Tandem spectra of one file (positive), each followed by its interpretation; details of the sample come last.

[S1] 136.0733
**STRONG (above 25% of base peak)** 136.0759 [precursor]
**WEAK (below 25%)** 67.0544 [C5H7+ (C3H3NO lost)]	80.0494 [C5H6N+ (C3H4O lost)]	91.0544 [C7H7+ (CH3NO lost)]	93.0699 [C7H9+ (HNCO lost)]	94.0653 [C6H8N+ (C2H2O lost)]	95.0491 [C6H7O+ (C2H3N lost)]	105.0337 [C7H5O+ (CH5N lost)]	108.0445 [C6H6NO+ (C2H4 lost)]	108.0811 [C7H10N+ (CO lost)]	109.0109	118.0653 [C8H8N+ (H2O lost)]	121.0884
Assignment: The ion is C8H10NO+. (p = 0.92). tR 595 s.

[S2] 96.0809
**STRONG (above 25% of base peak)** 79.0544 [C6H7+ (NH3 lost)]	96.0809
**WEAK (below 25%)** 53.0389	54.0342	55.0545 [C4H7+ (C2H3N lost)]	56.0498	56.0580	67.0545 [C5H7+ (CH3N lost)]	68.0496 [C4H6N+ (C2H4 lost)]	68.0577	69.0700 [C5H9+ (HCN lost)]	80.0496	81.0575	94.0654
Assignment: The ion is C6H10N+. (p = 1.00). tR 607 s.

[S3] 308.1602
**STRONG (above 25% of base peak)** 308.1608 [precursor]
**WEAK (below 25%)** 219.1130	220.1209 [C12H16N2O2+•]	247.1444 [C14H19N2O2+ (CH3NO2 lost)]	261.1601	262.1678	263.1391
Assignment: Formula C15H21N3O4 ([M+H]+), rings plus double bonds: 7. No structure assigned. tR 592 s.

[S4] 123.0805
**STRONG (above 25% of base peak)** 67.0544 [C5H7+ (C3H4O lost)]	95.0857 [C7H11+ (CO lost)]	123.0806 [precursor]
**WEAK (below 25%)** 55.0545 [C4H7+ (C4H4O lost)]	72.9372	79.0544 [C6H7+ (C2H4O lost)]	81.0700 [C6H9+ (C2H2O lost)]	90.9478	93.0700 [C7H9+ (CH2O lost)]	95.0493 [C6H7O+ (C2H4 lost)]	105.0701 [C8H9+ (H2O lost)]	106.9437	108.0570	108.9594
Assignment: The ion is C8H11O+. Class: Phenols. (p = 1.00). tR 604 s.

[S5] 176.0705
**STRONG (above 25% of base peak)** 176.0709 [precursor]
**WEAK (below 25%)** 81.0336 [C5H5O+ (C5H5NO lost)]	94.0654 [C6H8N+ (C4H2O2 lost)]	108.0445 [C6H6NO+ (C4H4O lost)]	118.9634	120.0811 [C8H10N+ (C2O2 lost)]	126.0552 [C6H8NO2+ (C4H2 lost)]	132.9788	143.9988	148.0759 [C9H10NO+ (CO lost)]	158.0604 [C10H8NO+ (H2O lost)]	161.0104	161.9816	162.0134
Assignment: The ion is C10H10NO2+. (p = 0.99). tR 549 s.

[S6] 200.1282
**STRONG (above 25% of base peak)** 200.1284 [precursor]
**WEAK (below 25%)** 56.0497 [C3H6N+ (C7H12O3 lost)]	69.0337 [C4H5O+ (C6H13NO2 lost)]	70.0653 [C4H8N+ (C6H10O3 lost)]	74.0965 [C4H12N+ (C6H6O3 lost)]	75.0998	88.0759 [C4H10NO+ (C6H8O2 lost)]	96.0810 [C6H10N+ (C4H8O3 lost)]	114.0915 [C6H12NO+ (C4H6O2 lost)]	126.0915 [C7H12NO+ (C3H6O2 lost)]	143.0705 [C7H11O3+ (C3H7N lost)]	160.0127	182.1179 [C10H16NO2+ (H2O lost)]	186.0238
Assignment: The ion is C10H18NO3+. (p = 0.99). tR 506 s.

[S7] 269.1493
**STRONG (above 25% of base peak)** 124.0759 [C7H10NO+ (C6H11NO3 lost)]	166.0865 [C9H12NO2+ (C4H9NO2 lost)]	209.1287 [C11H17N2O2+ (C2H4O2 lost)]	251.1391 [C13H19N2O3+ (H2O lost)]	269.1501 [precursor]
**WEAK (below 25%)** 57.0337	81.0337 [C5H5O+ (C8H16N2O3 lost)]	86.0601	89.0599 [C4H9O2+ (C9H12N2O2 lost)]	98.0602 [C5H8NO+ (C8H13NO3 lost)]	101.0599 [C5H9O2+ (C8H12N2O2 lost)]	133.0859	145.0860	184.0971 [C9H14NO3+ (C4H7NO lost)]
Assignment: Ion C13H21N2O4+, likely [M+H]+ of C13H20N2O4; structure open. (p = 0.78). tR 611 s.
Ranked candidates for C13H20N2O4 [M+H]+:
  15% O=C(O)CC(CCN1CCCC1=O)N1CCCC1=O (in silico)
  85% something else

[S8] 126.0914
**STRONG (above 25% of base peak)** 69.0336 [C4H5O+ (C3H7N lost)]	126.0915 [precursor]
**WEAK (below 25%)** 55.0545 [C4H7+ (C3H5NO lost)]	56.0497	58.0654 [C3H8N+ (C4H4O lost)]	70.0653	71.0494	81.0701	83.0857 [C6H11+ (HNCO lost)]	86.0602	96.0810	98.0602 [C5H8NO+ (C2H4 lost)]	98.0966 [C6H12N+ (CO lost)]	108.0810
Assignment: The ion is C7H12NO+. (p = 1.00). tR 577 s.

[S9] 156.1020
**STRONG (above 25% of base peak)** 58.0654 [C3H8N+ (C5H6O2 lost)]	98.0603 [C5H8NO+ (C3H6O lost)]	156.1022 [precursor]
**WEAK (below 25%)** 55.0545 [C4H7+ (C4H7NO2 lost)]	69.0701 [C5H9+ (C3H5NO2 lost)]	70.0653 [C4H8N+ (C4H6O2 lost)]	83.0492 [C5H7O+ (C3H7NO lost)]	96.0809 [C6H10N+ (C2H4O2 lost)]	110.0714	110.0966 [C7H12N+ (CH2O2 lost)]	114.0914 [C6H12NO+ (C2H2O lost)]	124.0758 [C7H10NO+ (CH4O lost)]	128.0706 [C6H10NO2+ (C2H4 lost)]	138.0916 [C8H12NO+ (H2O lost)]
Assignment: The ion is C8H14NO2+. (p = 0.99). tR 515 s.

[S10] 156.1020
**STRONG (above 25% of base peak)** 58.0654 [C3H8N+ (C5H6O2 lost)]	156.1022 [precursor]
**WEAK (below 25%)** 83.0492 [C5H7O+ (C3H7NO lost)]	86.0965 [C5H12N+ (C3H2O2 lost)]	109.9672	110.0604 [C6H8NO+ (C2H6O lost)]	110.0716	110.0965 [C7H12N+ (CH2O2 lost)]	111.0806 [C7H11O+ (CH3NO lost)]	112.0759 [C6H10NO+ (C2H4O lost)]	114.0551 [C5H8NO2+ (C3H6 lost)]	138.0550	138.0915 [C8H12NO+ (H2O lost)]	139.0757 [C8H11O2+ (NH3 lost)]
Assignment: The ion is C8H14NO2+. (p = 0.99). tR 570 s.

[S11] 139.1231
**STRONG (above 25% of base peak)** 98.0966 [C6H12N+ (C2H3N lost)]	139.1232 [precursor]
**WEAK (below 25%)** 69.0336	79.0543	83.0492	93.0701 [C7H9+ (CH6N2 lost)]	96.0684	97.0510	97.0650	111.0806	121.0398	121.0649	121.1014	122.0966 [C8H12N+ (NH3 lost)]
Assignment: The ion is C8H15N2+. (p = 1.00). tR 538 s.

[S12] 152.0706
**STRONG (above 25% of base peak)** 152.0708 [precursor]
**WEAK (below 25%)** 90.9479	96.0445 [C5H6NO+ (C3H4O lost)]	104.9635	105.9637	106.0651 [C7H8N+ (CH2O2 lost)]	110.0602 [C6H8NO+ (C2H2O lost)]	120.0447 [C7H6NO+ (CH4O lost)]	122.9739	123.9738	124.0759 [C7H10NO+ (CO lost)]	124.1122	134.0602 [C8H8NO+ (H2O lost)]	137.0836
Assignment: The ion is C8H10NO2+. (p = 1.00). tR 563 s.
Ranked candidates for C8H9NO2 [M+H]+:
  6% Acetaminophen, CC(=O)Nc1ccc(O)cc1
  4% 2,6,7,8-tetrahydro-1,2-benzoxazin-5-one, O=C1CCCC2=C1C=CNO2
  90% something else

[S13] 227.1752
**STRONG (above 25% of base peak)** 227.1755 [precursor]
**WEAK (below 25%)** 69.0335 [C4H5O+ (C8H18N2O lost)]	96.0809 [C6H10N+ (C6H13NO2 lost)]	114.0916 [C6H12NO+ (C6H11NO lost)]	146.0727	151.0727	165.0886	171.0811	171.1170	181.1012	185.0965	199.1119	209.0964	209.1651 [C12H21N2O+ (H2O lost)]
Assignment: The ion is C12H23N2O2+. (p = 0.95). tR 550 s.

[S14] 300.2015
**STRONG (above 25% of base peak)** 89.0599 [C4H9O2+]	133.0861 [C6H13O3+ (C6H17NO4 lost)]
**WEAK (below 25%)** 81.0336	87.0443	107.0705	151.0968	177.1123	195.1231	239.1493	282.1235	282.1706	283.1751 [C12H27O7+ (NH3 lost)]	300.1980
Assignment: [M+NH4]+ of C12H26O7: Hexaethylene glycol, OCCOCCOCCOCCOCCOCCO, or an isomer much like it. Class: Organooxygen compounds. (p = 0.94). tR 580 s.
Ranked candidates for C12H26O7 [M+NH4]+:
  47% Hexaethylene glycol, OCCOCCOCCOCCOCCOCCO
  53% something else

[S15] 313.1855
**STRONG (above 25% of base peak)** 89.0598 [C4H9O2+]	101.0599 [C5H9O2+]	145.0861 [C7H13O3+ (C6H16O5 lost)]
**WEAK (below 25%)** 57.0338 [C3H5O+]	59.0494	83.0492	87.0442 [C4H7O2+]	99.0441	107.0704	119.0705	133.0861 [C6H13O3+ (C7H16O5 lost)]	151.0968	163.0966	207.1229
Assignment: Ion C13H29O8+, likely [M+H]+ of C13H28O8; structure open. Class: Glycerolipids. (p = 1.00). tR 612 s.
Ranked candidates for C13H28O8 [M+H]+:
  13% OCCOCCOCCOCC(O)COCCOCCO (in silico)
  8% OCCOCCOCCOCC(CO)OCCOCCO
  4% OCCOCCOCC(COCCO)OCCOCCO
  3% pentaerythritol ethoxylate (3/4 EO/OH), OCCOCC(COCCO)(COCCO)COCCO
  72% something else

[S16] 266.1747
**STRONG (above 25% of base peak)** 91.0544 [C7H7+ (C8H17NO3 lost)]	266.1751 [precursor]
**WEAK (below 25%)** 58.0654 [C3H8N+]	71.0493 [C4H7O+ (C11H17NO2 lost)]	116.1075	131.0706 [C6H11O3+ (C9H13N lost)]	136.1123 [C9H14N+ (C6H10O3 lost)]	156.1022 [C8H14NO2+ (C7H10O lost)]	158.1178 [C8H16NO2+ (C7H8O lost)]	174.1127 [C8H16NO3+ (C7H8 lost)]	206.1537	248.1147	248.1282	248.1641 [C15H22NO2+ (H2O lost)]
Assignment: The ion is C15H24NO3+. (p = 1.00). tR 510 s.

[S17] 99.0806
**STRONG (above 25% of base peak)** 71.0493 [C4H7O+ (C2H4 lost)]	79.0544	81.0700 [C6H9+ (H2O lost)]	99.0807 [precursor]
**WEAK (below 25%)** 53.0389 [C4H5+ (C2H6O lost)]	55.0181	55.0545 [C4H7+ (C2H4O lost)]	56.0133	56.0498	57.0338 [C3H5O+ (C3H6 lost)]	65.0387 [C5H5+ (CH6O lost)]	66.0465	70.0289	82.0652
Assignment: Ion C6H11O+, likely [M+H]+ of C6H10O; structure open. (p = 0.99). tR 575 s.
Ranked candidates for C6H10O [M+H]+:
  17% Methylpentynol, C#CC(C)(O)CC
  6% Cyclohexanone, O=C1CCCCC1
  5% 1-cyclobutylethanone, CC(=O)C1CCC1
  72% something else

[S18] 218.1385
**STRONG (above 25% of base peak)** 69.0337 [C4H5O+ (C6H15NO3 lost)]	88.0759 [C4H10NO+ (C6H10O3 lost)]	114.0915 [C6H12NO+ (C4H8O3 lost)]	127.0756 [C7H11O2+ (C3H9NO2 lost)]	132.1022 [C6H14NO2+ (C4H6O2 lost)]	143.0705 [C7H11O3+ (C3H9NO lost)]	200.1285 [C10H18NO3+ (H2O lost)]	218.1393 [precursor]
**WEAK (below 25%)** 56.0498 [C3H6N+ (C7H14O4 lost)]	70.0653 [C4H8N+ (C6H12O4 lost)]	72.0809 [C4H10N+ (C6H10O4 lost)]	96.0810 [C6H10N+ (C4H10O4 lost)]	156.0739	182.1181 [C10H16NO2+ (2 H2O lost)]
Assignment: The ion is C10H20NO4+. (p = 1.00). tR 505 s.

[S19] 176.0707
**STRONG (above 25% of base peak)** 176.0709 [precursor]
**WEAK (below 25%)** 108.0445 [C6H6NO+ (C4H4O lost)]	118.9632	120.0811 [C8H10N+ (C2O2 lost)]	126.0551 [C6H8NO2+ (C4H2 lost)]	132.0439	140.0708	143.9985	148.0759 [C9H10NO+ (CO lost)]	154.0569	158.0605	158.0967	161.0101	162.0132
Assignment: The ion is C10H10NO2+. (p = 0.99). tR 603 s.

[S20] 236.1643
**STRONG (above 25% of base peak)** 91.0544 [C7H7+ (C7H15NO2 lost)]	144.1021 [C7H14NO2+ (C7H8 lost)]	236.1646 [precursor]
**WEAK (below 25%)** 55.0546	58.0654	84.0809	86.0601	101.0599 [C5H9O2+ (C9H13N lost)]	136.1123 [C9H14N+ (C5H8O2 lost)]	218.1176
Assignment: Ion C14H22NO2+, likely [M]+ of C14H22NO2; structure open. (p = 0.72). tR 556 s.
Ranked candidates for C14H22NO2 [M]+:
  17% C[N+](C)(CCCCC(=O)O)Cc1ccccc1 (in silico)
  83% something else

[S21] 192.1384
**STRONG (above 25% of base peak)** 91.0545 [C7H7+ (C5H11NO lost)]	100.0759 [C5H10NO+ (C7H8 lost)]	192.1387 [precursor]
**WEAK (below 25%)** 98.0967	105.0337	119.0494 [C8H7O+ (C4H11N lost)]	133.0653	146.0969	149.0711	150.0913	156.1386	164.1073 [C10H14NO+ (C2H4 lost)]	174.0918	174.1492
Assignment: Ion C12H18NO+, likely [M+H]+ of C12H17NO; structure open. (p = 0.75). tR 512 s.

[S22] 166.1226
**STRONG (above 25% of base peak)** 166.1229 [precursor]
**WEAK (below 25%)** 71.0856 [C5H11+ (C5H5NO lost)]	81.0336 [C5H5O+ (C5H11N lost)]	96.0445 [C5H6NO+ (C5H10 lost)]	98.0601 [C5H8NO+ (C5H8 lost)]	104.9634	110.0965 [C7H12N+ (C3H4O lost)]	120.0810 [C8H10N+ (C2H6O lost)]	124.0761 [C7H10NO+ (C3H6 lost)]	124.0840	138.0915 [C8H12NO+ (C2H4 lost)]	148.0759	148.0838	149.0236
Assignment: The ion is C10H16NO+. (p = 0.99). tR 611 s.

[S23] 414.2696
**STRONG (above 25% of base peak)** 264.1808 [C12H26NO5+ (C6H14O4 lost)]	308.2071 [C14H30NO6+ (C4H10O3 lost)]	352.2333 [C16H34NO7+ (C2H6O2 lost)]	414.2703 [precursor]
**WEAK (below 25%)** 70.0653	89.0598 [C4H9O2+]	96.0809	114.0915 [C6H12NO+]	132.1020	158.1179 [C8H16NO2+]	176.1286	202.1441 [C10H20NO3+]	220.1552 [C10H22NO4+ (C8H18O5 lost)]	246.1703
Assignment: Ion C18H40NO9+, likely [M+H]+ of C18H39NO9; structure open. (p = 0.96). tR 534 s.

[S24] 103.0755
**STRONG (above 25% of base peak)** 59.0494 [C3H7O+ (C2H4O lost)]
**WEAK (below 25%)** 53.0389	56.9651	58.0654	61.8977	69.0469	70.9419	72.0446	75.9906	84.9599	86.0603	95.0493	103.0755 [precursor]
Assignment: The ion is C5H11O2+. (p = 1.00). tR 527 s.
Ranked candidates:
  6% 2-(2-Methoxyethoxy)ethanol, COCCOCCO as [M+H-H2O]+
  5% 2,4-Dimethyl-1,3-dioxolane, CC1COC(C)O1 as [M+H]+
  89% something else

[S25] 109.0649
**STRONG (above 25% of base peak)** 67.0544 [C5H7+ (C2H2O lost)]	81.0700 [C6H9+ (CO lost)]	109.0650 [precursor]
**WEAK (below 25%)** 53.0389 [C4H5+ (C3H4O lost)]	55.0545 [C4H7+ (C3H2O lost)]	65.0387 [C5H5+ (C2H4O lost)]	69.0700	72.9372	79.0544 [C6H7+ (CH2O lost)]	81.0336 [C5H5O+ (C2H4 lost)]	91.0544 [C7H7+ (H2O lost)]	94.0415 [C6H6O+•]	95.0493 [C6H7O+ (CH2 lost)]	107.0493
Assignment: The ion is C7H9O+. (p = 1.00). tR 517 s.

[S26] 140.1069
**STRONG (above 25% of base peak)** 140.1072 [precursor]
**WEAK (below 25%)** 58.0654 [C3H8N+ (C5H6O lost)]	74.0965 [C4H12N+ (C4H2O lost)]	83.0493 [C5H7O+ (C3H7N lost)]	84.0445 [C4H6NO+ (C4H8 lost)]	84.0809 [C5H10N+ (C3H4O lost)]	95.0858 [C7H11+ (CH3NO lost)]	98.0602	98.0966 [C6H12N+ (C2H2O lost)]	112.0759 [C6H10NO+ (C2H4 lost)]	122.0602	122.0966 [C8H12N+ (H2O lost)]	123.0807 [C8H11O+ (NH3 lost)]	125.0473
Assignment: Ion C8H14NO+, likely [M+H]+ of C8H13NO; structure open. (p = 0.95). tR 518 s.
Ranked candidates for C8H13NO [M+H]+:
  21% 5-imino-3,3-dimethylcyclohexan-1-one, CC1(C)CC(=N)CC(=O)C1
  3% CC1=CC(=O)CC(C)(C)N1 (in silico)
  76% something else

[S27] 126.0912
**STRONG (above 25% of base peak)** 98.0966 [C6H12N+ (CO lost)]	126.0916 [precursor]
**WEAK (below 25%)** 55.0546 [C4H7+ (C3H5NO lost)]	58.0290 [C2H4NO+ (C5H8 lost)]	67.0544 [C5H7+ (C2H5NO lost)]	69.0337 [C4H5O+ (C3H7N lost)]	69.0700 [C5H9+ (C2H3NO lost)]	81.0700 [C6H9+ (CH3NO lost)]	84.0810 [C5H10N+ (C2H2O lost)]	98.0602 [C5H8NO+ (C2H4 lost)]	108.0445	108.0808 [C7H10N+ (H2O lost)]	109.0286	109.0649 [C7H9O+ (NH3 lost)]
Assignment: The ion is C7H12NO+. (p = 1.00). tR 599 s.

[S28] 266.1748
**STRONG (above 25% of base peak)** 132.1021 [C6H14NO2+ (C9H10O lost)]	135.0806 [C9H11O+ (C6H13NO2 lost)]	266.1747 [precursor]
**WEAK (below 25%)** 87.0441	96.0446	107.0493 [C7H7O+ (C8H17NO2 lost)]	139.0502	186.0909	206.1037	221.0665	238.0933	248.0914	248.1270	248.1638
Assignment: The ion is C15H24NO3+. (p = 1.00). tR 552 s.

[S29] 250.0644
**STRONG (above 25% of base peak)** 156.0115 [C6H6NO2S+ (piece *S(=O)(=O)c1ccc(N)cc1)]	184.0872 [C11H10N3+ (H2O2S lost)]	250.0646 [precursor]
**WEAK (below 25%)** 68.0496	92.0496 [C6H6N+ (piece *c1ccc(N)cc1)]	93.0575	94.0527	95.0605 [C5H7N2+ (piece *Nc1ccccn1)]	108.0445 [C6H6NO+ (C5H6N2OS lost)]	157.0069 [C5H5N2O2S+ (piece *S(=O)(=O)Nc1ccccn1)]	232.0972	232.1331
Assignment: Sulfapyridine, C11H11N3O2S, [M+H]+, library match (level 2). SMILES c1cc(N)ccc1S(=O)(=O)Nc1ccccn1. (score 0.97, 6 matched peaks). tR 572 s.

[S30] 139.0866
**STRONG (above 25% of base peak)** 96.0684	139.0868 [precursor]
**WEAK (below 25%)** 69.0337 [C4H5O+ (C3H6N2 lost)]	79.0544 [C6H7+ (CH4N2O lost)]	83.0491 [C5H7O+ (C2H4N2 lost)]	93.0701	95.0606 [C5H7N2+ (C2H4O lost)]	97.0650 [C6H9O+ (CH2N2 lost)]	111.0442	111.0806	121.0398	121.0651	121.0762 [C7H9N2+ (H2O lost)]	124.0634
Assignment: The ion is C7H11N2O+. (p = 1.00). tR 602 s.

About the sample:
Acquired on: Q Exactive HF
Preparation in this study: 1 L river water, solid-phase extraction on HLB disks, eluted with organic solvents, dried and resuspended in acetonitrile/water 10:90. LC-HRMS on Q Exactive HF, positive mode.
Run details: material: river surface water; extract: solid-phase extraction (HLB disk), acetonitrile/water 10:90; method: LC-HRMS Q Exactive HF, positive mode; setting: river, Luxembourg monitoring
Title: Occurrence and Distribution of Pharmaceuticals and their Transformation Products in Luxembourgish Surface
